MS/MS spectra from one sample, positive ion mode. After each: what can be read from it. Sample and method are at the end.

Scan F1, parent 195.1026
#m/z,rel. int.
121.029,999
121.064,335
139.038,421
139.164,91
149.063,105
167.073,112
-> Likely formula C11H14O3 ([M+H]+, ion C11H15O3+). RT 229 s.
Chance of each structure for C11H14O3 [M+H]+: Butyl salicylate, CCCCOC(=O)c1ccccc1O (0.29); Butyl paraben, CCCCOC(=O)c1ccc(O)cc1 (0.11); Isobutyl salicylate, CC(C)COC(=O)c1ccccc1O (0.06); something else (0.54)
Assigned peaks: m/z 121.029 C7H5O2+; m/z 121.064 C8H9O+; m/z 139.038 C7H7O3+

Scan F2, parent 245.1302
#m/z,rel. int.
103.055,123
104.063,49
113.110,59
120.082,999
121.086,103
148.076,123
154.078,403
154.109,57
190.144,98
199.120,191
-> Likely formula C14H16N2O2 ([M+H]+, ion C14H17N2O2+). RT 123 s.
Chance of each structure for C14H16N2O2 [M+H]+: cyclo(L-Phe-D-Pro), O=C1NC(Cc2ccccc2)C(=O)N2CCCC12 (0.34); something else (0.66)
Assigned peaks: m/z 103.055 C8H7+; m/z 120.082 C8H10N+; m/z 148.076 C9H10NO+; m/z 154.078 C12H10+•

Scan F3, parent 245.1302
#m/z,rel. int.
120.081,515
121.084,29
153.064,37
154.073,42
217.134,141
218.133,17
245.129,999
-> cyclo(L-Phe-D-Pro), O=C1NC(Cc2ccccc2)C(=O)N2CCCC12 or a close isomer (C14H16N2O2, [M+H]+). RT 121 s.
Chance of each structure for C14H16N2O2 [M+H]+: cyclo(L-Phe-D-Pro), O=C1NC(Cc2ccccc2)C(=O)N2CCCC12 (0.93); something else (0.07)
Assigned peaks: m/z 120.081 C8H10N+; m/z 217.134 C13H17N2O+; m/z 245.129 C14H17N2O2+ precursor

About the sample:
Instrument: 6520 Quadrupole Time-of-Flight LC/MS
Study design: Twenty-one Salinispora strains were grown in A1 medium in triplicate and extracted with ethyl acetate after 7 and 12 days of culture. The study profiles chemical diversity (chemotyping) across species and strains, with medium blanks as controls.
Medium: A1 medium
Extract: ethyl acetate
Run type: medium control
Data set: Salinispora chemotyping project
Tags: salinispora
